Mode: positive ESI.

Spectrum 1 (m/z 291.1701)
strong (>30%): 131.049 [C9H7O+] 291.171 [precursor]
medium (5-30%): 84.081 [C5H10N+] 98.097 [C6H12N+] 130.086 [C6H12NO2+] 161.129 [C7H17N2O2+] 245.165 [C15H21N2O+ loss of CH2O2]
weak (<5%): 103.054 [C8H7+] 143.118 [C7H15N2O+] 162.092 227.154
Annotation: C16H23N2O3+; most likely C16H22N2O3 as [M+H]+. No structure assigned. It comes off at 351 s.

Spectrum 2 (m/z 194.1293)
strong (>30%): 149.108 [C9H13N2+ loss of CH3NO] 177.102 [C10H13N2O+ loss of NH3] 194.129 [precursor]
medium (5-30%): 98.060 [C5H8NO+ loss of C5H8N2]
weak (<5%): 126.055 135.092 [C8H11N2+ loss of C2H5NO] 150.116 170.974
Annotation: Ion formula C10H16N3O+; adduct and structure open. It comes off at 279 s.

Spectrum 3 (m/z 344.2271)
strong (>30%): 86.097 89.060 [C4H9O2+] 132.066 133.086 [C6H13O3+] 327.202 [C14H31O8+ loss of NH3]
medium (5-30%): 70.066 86.060 116.071 177.112 [C8H17O4+] 189.087
weak (<5%): 72.081 84.081 87.044 201.123 209.081 239.149 283.175
Annotation: Ion formula C14H34NO8+; adduct and structure open. Likely class: Organooxygen compounds. It comes off at 272 s.

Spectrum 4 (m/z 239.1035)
strong (>30%): 225.087 [C10H13N2O4+ loss of CH2]
medium (5-30%): 197.092 [C9H13N2O3+ loss of C2H2O] 222.076 [C11H12NO4+ loss of NH3] 239.103 [precursor]
weak (<5%): 111.055 [C5H7N2O+] 136.039 148.112 161.071 175.123 179.081 [C9H11N2O2+ loss of C2H4O2] 193.097 207.077 211.145 221.129
Annotation: C11H15N2O4+; most likely C11H14N2O4 as [M+H]+. No structure assigned. It comes off at 287 s.

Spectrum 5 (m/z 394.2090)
strong (>30%): 110.071 [C5H8N3+] 166.061 [C7H8N3O2+]
medium (5-30%): 70.065 [C4H8N+] 86.097 [C5H12N+] 116.071 [C5H10NO2+] 138.067 [C6H8N3O+] 229.155 [C11H21N2O3+] 251.150 [C12H19N4O2+] 261.134 [C13H17N4O2+] 279.145 [C13H19N4O3+] 376.199 [C18H26N5O4+ loss of H2O]
weak (<5%): 72.081 84.081 120.081 178.134 223.156 233.140 [C12H17N4O+] 394.209 [precursor]
Annotation: C18H28N5O5+; most likely C18H27N5O5 as [M+H]+. No structure assigned. Likely class: Carboxylic acids and derivatives. It comes off at 261 s.
Possible structures for C18H27N5O5 [M+H]+ (probability): CC(C)CC(NC(=O)C(Cc1cnc[nH]1)NC=O)C(=O)N1CCCC1C(=O)O (in silico) 0.07; CCC(C)C(NC=O)C(=O)NC(Cc1cnc[nH]1)C(=O)N1CCCC1C(=O)O (in silico) 0.03; not listed 0.90

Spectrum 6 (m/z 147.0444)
strong (>30%): 119.049 [C8H7O+ loss of CO] 147.044 [precursor]
medium (5-30%): 91.054 [C7H7+ loss of C2O2]
Annotation: Ion formula C9H7O2+; adduct and structure open. It comes off at 353 s.

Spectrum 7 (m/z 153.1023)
strong (>30%): 135.092 [C8H11N2+ loss of H2O] 153.102 [precursor]
medium (5-30%): 109.076 [C6H9N2+ loss of C2H4O] 123.092 [C7H11N2+ loss of CH2O]
weak (<5%): 86.097 111.044 111.969 125.060 125.071 136.040 136.112
Annotation: Ion formula C8H13N2O+; adduct and structure open. It comes off at 209 s.

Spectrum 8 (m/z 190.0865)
strong (>30%): 120.081 [C8H10N+ loss of C3H2O2] 130.065 [C9H8N+ loss of C2H4O2] 144.081 [C10H10N+ loss of CH2O2] 172.076 [C11H10NO+ loss of H2O]
medium (5-30%): 118.065 [C8H8N+ loss of C3H4O2] 121.008 162.091 [C10H12NO+ loss of CO] 190.086 [precursor]
weak (<5%): 139.018 148.075 149.046 167.056 172.018
Annotation: Ion formula C11H12NO2+; adduct and structure open. It comes off at 361 s.
Possible structures for C11H11NO2 [M+H]+ (probability): 1-(2,3-dihydroindol-1-yl)propane-1,2-dione, CC(=O)C(=O)N1CCc2ccccc21 0.13; CC(=O)C(=O)NC=Cc1ccccc1 (in silico) 0.04; not listed 0.83

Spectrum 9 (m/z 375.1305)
strong (>30%): 243.088 [C12H11N4O2+] 357.120 [C17H17N4O5+ loss of H2O] 375.130 [precursor]
medium (5-30%): 57.034 [C3H5O+] 69.034 [C4H5O+] 73.029 [C3H5O2+] 84.081 [C5H10N+] 85.029 [C4H5O2+] 86.096 [C5H12N+] 97.029 [C5H5O2+] 115.039 [C5H7O3+] 172.088 [C10H10N3+] 216.077 [C11H10N3O2+] 285.098 [C14H13N4O3+ loss of C3H6O3] 297.160 312.159 315.171 339.108 [C17H15N4O4+ loss of 2 H2O] 339.170
weak (<5%): 130.086 200.082 [C11H10N3O+] 252.138
Annotation: C17H19N4O6+; most likely C17H18N4O6 as [M+H]+. No structure assigned. Likely class: Pteridines and derivatives. It comes off at 330 s.
Possible structures for C17H18N4O6 [M+H]+ (probability): Vitamin B2 aldehyde, Cc1cc2nc3c(=O)[nH]c(=O)nc-3n(CC(O)C(O)C(O)C=O)c2cc1C 0.26; Cc1cc2nc3c(=O)[nH]c(=O)nc-3n(CC3OC(O)C(O)C3O)c2cc1C 0.08; not listed 0.66

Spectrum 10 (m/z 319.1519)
strong (>30%): 277.130 [C13H17N4O3+ loss of CH2N2] 302.125 [C14H16N5O3+ loss of NH3] 319.152 [precursor]
medium (5-30%): 231.077 [C12H11N2O3+ loss of C2H8N4] 233.140 [C12H17N4O+ loss of C2H2N2O2] 259.119 [C13H15N4O2+ loss of CH4N2O] 284.114 [C14H14N5O2+ loss of H2O + NH3]
weak (<5%): 60.056 111.055 132.044 187.087
Annotation: Best ion formula, uncertain: C14H19N6O3+. It comes off at 221 s.

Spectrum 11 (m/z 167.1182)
strong (>30%): 84.960 149.107 [C9H13N2+ loss of H2O] 167.118 [precursor]
medium (5-30%): 123.092 [C7H11N2+ loss of C2H4O] 137.107 [C8H13N2+ loss of CH2O]
weak (<5%): 102.970 107.086 [C8H11+ loss of CH4N2O] 109.076 [C6H9N2+ loss of C3H6O] 111.092 120.981 121.017 121.076 121.084 121.101 124.100 125.071 125.964 125.986 139.123 [C8H15N2+ loss of CO] 143.997 144.033
Annotation: Ion formula C9H15N2O+; adduct and structure open. It comes off at 296 s.

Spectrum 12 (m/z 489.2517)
strong (>30%): 70.065 [C4H8N+] 245.129 [C14H17N2O2+]
medium (5-30%): 120.081 [C8H10N+]
weak (<5%): 86.097 102.091 116.071 154.074 217.135
Annotation: Ion formula C28H33N4O4+; adduct and structure open. Likely class: Carboxylic acids and derivatives. It comes off at 375 s.

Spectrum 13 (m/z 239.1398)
strong (>30%): 134.097 [C9H12N+] 175.123 [C11H15N2+ loss of CH2O2 + H2O] 197.129 [C10H17N2O2+ loss of C2H2O] 239.139 [precursor]
medium (5-30%): 82.065 [C5H8N+] 84.081 [C5H10N+] 130.087 [C6H12NO2+] 148.112 [C10H14N+ loss of C2H5NO3] 158.097 [C11H12N+ loss of CH7NO3] 161.107 [C10H13N2+ loss of C2H6O3] 176.107 [C11H14NO+ loss of CH5NO2] 190.050 193.098 [C10H13N2O2+ loss of C2H6O] 193.134 [C11H17N2O+ loss of CH2O2] 194.081 [C10H12NO3+ loss of C2H7N] 203.117 [C12H15N2O+ loss of 2 H2O] 211.145 [C11H19N2O2+ loss of CO] 221.130 222.077
weak (<5%): 70.066 221.150 225.087
Annotation: C12H19N2O3+; most likely C12H18N2O3 as [M+H]+. No structure assigned. Likely class: Carboxylic acids and derivatives. It comes off at 271 s.
Possible structures for C12H18N2O3 [M+H]+ (probability): CC(=O)NC(CCCCn1cccc1)C(=O)O (in silico) 0.13; CC(=O)c1cccn1CCCCC(N)C(=O)O (in silico) 0.06; not listed 0.81

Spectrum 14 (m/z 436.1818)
strong (>30%): 73.029 [C3H5O2+] 85.029 [C4H5O2+] 97.029 [C5H5O2+] 115.039 [C5H7O3+] 125.060 [C7H9O2+] 145.050 [C6H9O4+]
medium (5-30%): 57.034 [C3H5O+] 61.029 [C2H5O2+] 69.034 [C4H5O+] 70.066 84.045 84.081 86.097 109.029 [C6H5O2+] 111.044 [C6H7O2+] 116.071 120.081 127.039 [C6H7O3+] 133.050 [C5H9O4+] 144.065 180.088 [C6H14NO5+] 223.059
Annotation: Ion formula C18H30NO11+; adduct and structure open. Likely class: Organooxygen compounds. It comes off at 290 s.

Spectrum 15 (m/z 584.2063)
strong (>30%): 147.059 [C5H11N2OS+] 149.075 [C5H13N2OS+] 231.044 325.100
medium (5-30%): 118.032 [C4H8NOS+] 130.033 [C5H8NOS+] 130.050 [C5H8NO3+] 177.033 181.047 [C5H13N2OS2+] 205.047 [C7H13N2OS2+] 209.005 254.064 288.066 308.073
weak (<5%): 84.044 [C4H6NO+] 131.046 [C4H7N2O3+] 142.087 [C7H12NO2+] 150.004 199.072 [C8H11N2O4+] 268.078 293.102 [C15H17O6+] 454.139 [C18H24N5O7S+]
Annotation: C21H38N5O10S2+; most likely C21H37N5O10S2 as [M+H]+. No structure assigned. Likely class: Carboxylic acids and derivatives. It comes off at 225 s.
Possible structures for C21H37N5O10S2 [M+H]+ (probability): CC(C)(CO)C(O)C(=O)NCCC(=O)NCCSSCC(NC(=O)CCC(N)C(=O)O)C(=O)NCC(=O)O (in silico) 0.20; not listed 0.80

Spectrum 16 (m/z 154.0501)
strong (>30%): 140.034 [C6H6NO3+ loss of CH2]
medium (5-30%): 112.039 [C5H6NO2+ loss of C2H2O] 154.050 [precursor]
Annotation: C7H8NO3+; most likely C7H7NO3 as [M+H]+. No structure assigned. It comes off at 256 s.
Possible structures for C7H7NO3 [M+H]+ (probability): methyl 3-hydroxypyridine-2-carboxylate, COC(=O)c1ncccc1O 0.09; methyl 5-hydroxypyridine-2-carboxylate, COC(=O)c1ccc(O)cn1 0.03; not listed 0.88

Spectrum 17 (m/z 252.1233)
strong (>30%): 146.097 [C10H12N+] 192.102 [C11H14NO2+ loss of C2H4O2] 206.118 [C12H16NO2+ loss of CH2O2]
medium (5-30%): 119.073 135.081 [C9H11O+] 252.123 [precursor]
weak (<5%): 109.077 120.081 [C8H10N+]
Annotation: C13H18NO4+; most likely C13H17NO4 as [M+H]+. No structure assigned. Likely class: Carboxylic acids and derivatives. It comes off at 244 s.
Possible structures for C13H17NO4 [M+H]+ (probability): COC(=O)C(C)NC(Cc1ccccc1)C(=O)O (in silico) 0.10; 1-methyl hydrogen 3-phenyl-2(s),2'(s)-iminodipropionate, COC(=O)C(Cc1ccccc1)NC(C)C(=O)O 0.08; CC(CC(=O)O)NC(Cc1ccccc1)C(=O)O (in silico) 0.04; not listed 0.78

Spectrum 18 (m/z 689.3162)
strong (>30%): 70.066 [C4H8N+] 116.071 [C5H10NO2+] 136.076 [C8H10NO+] 159.077 [C6H11N2O3+] 197.129 [C10H17N2O2+] 279.134 [C14H19N2O4+] 411.187
medium (5-30%): 64.943 70.029 [C3H4NO+] 84.045 [C4H6NO+] 86.097 [C5H12N+] 88.039 [C3H6NO2+] 141.066 [C6H9N2O2+] 225.123 [C11H17N2O3+] 340.153 383.194 [C17H27N4O6+] 585.875
Annotation: C32H45N6O11+; most likely C32H44N6O11 as [M+H]+. No structure assigned. Likely class: Polypeptides. It comes off at 380 s.

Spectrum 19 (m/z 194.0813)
strong (>30%): 87.044 [C4H7O2+] 108.045 [C6H6NO+ loss of C4H6O2] 136.076 [C8H10NO+ loss of C2H2O2] 166.087 [C9H12NO2+ loss of CO]
medium (5-30%): 80.050 [C5H6N+] 120.081 [C8H10N+ loss of C2H2O3] 148.076 [C9H10NO+ loss of CH2O2] 164.071 [C9H10NO2+ loss of CH2O] 177.103 194.081 [precursor]
weak (<5%): 98.060 [C5H8NO+ loss of C5H4O2] 141.971 142.978 148.112 149.108 152.071 170.974
Annotation: Ion formula C10H12NO3+; adduct and structure open. It comes off at 299 s.
Possible structures (probability): 4-[2-formyl-5-(hydroxymethyl)pyrrol-1-yl]butanoic acid, O=Cc1ccc(CO)n1CCCC(=O)O as [M+H-H2O]+ 0.49; CCC1C(=O)OCc2ccc(C=O)n21 as [M+H]+ 0.09; not listed 0.42

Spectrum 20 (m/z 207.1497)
strong (>30%): 72.081 [C4H10N+] 190.123 [C12H16NO+ loss of NH3] 207.149 [precursor]
medium (5-30%): 91.054 [C7H7+] 120.081 [C8H10N+ loss of C4H9NO]
weak (<5%): 136.076 148.076 166.086
Annotation: C12H19N2O+; most likely C12H18N2O as [M+H]+. No structure assigned. Likely class: Benzene and substituted derivatives. It comes off at 123 s.
Possible structures for C12H18N2O [M+H]+ (probability): N-(4-aminobutyl)-2-phenylacetamide, NCCCCNC(=O)Cc1ccccc1 (in silico) 0.22; not listed 0.78

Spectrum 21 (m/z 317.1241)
strong (>30%): 299.114 [C15H15N4O3+ loss of H2O]
medium (5-30%): 198.103 [C12H12N3+] 214.097 [C12H12N3O+] 228.113 [C13H14N3O+ loss of C2H3NO3] 274.119 [C14H16N3O3+ loss of HNCO] 285.098 [C14H13N4O3+ loss of CH4O] 303.097 317.124 [precursor]
weak (<5%): 70.066 116.070 196.087 197.095 268.095
Annotation: C15H17N4O4+; most likely C15H16N4O4 as [M+H]+. No structure assigned. Likely class: Pteridines and derivatives. It comes off at 377 s.

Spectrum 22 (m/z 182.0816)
strong (>30%): 140.071 [C7H10NO2+ loss of C2H2O] 168.066 [C8H10NO3+ loss of CH2]
medium (5-30%): 136.112 164.107 182.082 [precursor]
weak (<5%): 158.977 164.071
Annotation: C9H12NO3+; most likely C9H11NO3 as [M+H]+. No structure assigned. It comes off at 313 s.

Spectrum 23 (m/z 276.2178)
strong (>30%): 88.076 [C4H10NO+] 106.086 [C4H12NO2+] 258.207 [C14H28NO3+ loss of H2O]
medium (5-30%): 70.065 [C4H8N+] 95.060 197.153 [C12H21O2+ loss of C2H9NO2] 232.181 276.218 [precursor]
weak (<5%): 97.065 135.118 150.128 215.164 [C12H23O3+ loss of C2H7NO] 240.197
Annotation: C14H30NO4+; most likely C14H29NO4 as [M+H]+. No structure assigned. Likely class: Fatty Acyls. It comes off at 382 s.

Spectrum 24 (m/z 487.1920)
strong (>30%): 191.082 [C10H11N2O2+] 307.129 [C15H19N2O5+] 325.140 [C15H21N2O6+]
medium (5-30%): 69.034 [C4H5O+] 70.066 [C4H8N+] 81.034 [C5H5O+] 86.097 [C5H12N+] 99.044 [C5H7O2+] 193.051 [C10H9O4+]
weak (<5%): 71.050 [C4H7O+] 72.081 [C4H10N+] 84.045 84.081 [C5H10N+] 85.029 102.055 116.071 129.102 175.087 [C10H11N2O+] 215.140 [C10H19N2O3+] 245.113 [C10H17N2O5+] 289.117 311.065
Annotation: Ion formula C21H31N2O11+; adduct and structure open. It comes off at 304 s.

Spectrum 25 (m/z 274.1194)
strong (>30%): 130.065 [C9H8N+] 215.082 [C12H11N2O2+ loss of C2H5NO]
medium (5-30%): 129.066 [C5H9N2O2+] 169.077 [C11H9N2+] 184.076 [C12H10NO+ loss of C2H6N2O2] 256.108 [C14H14N3O2+ loss of H2O] 274.119 [precursor]
weak (<5%): 70.066 113.071 134.060 146.060 157.076 [C10H9N2+] 170.060 175.087 201.103 [C12H13N2O+ loss of C2H3NO2] 228.113
Annotation: C14H16N3O3+; most likely C14H15N3O3 as [M+H]+. No structure assigned. It comes off at 261 s.
Possible structures for C14H15N3O3 [M+H]+ (probability): CC1NC(=O)C2CC3(O)c4ccccc4NC3N2C1=O 0.34; CN1CC(=O)N2C3Nc4ccccc4C3C(O)C2C1=O 0.04; not listed 0.62

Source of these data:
Sample origin: Bacteroides thetaiotaomicron
Instrument: Q Exactive
Extract: C18 SPE, methanol-water (1:1)
Time: 72 h
Medium: PSB
Strain: VPI-5482
Treatment: Fries extract
Method: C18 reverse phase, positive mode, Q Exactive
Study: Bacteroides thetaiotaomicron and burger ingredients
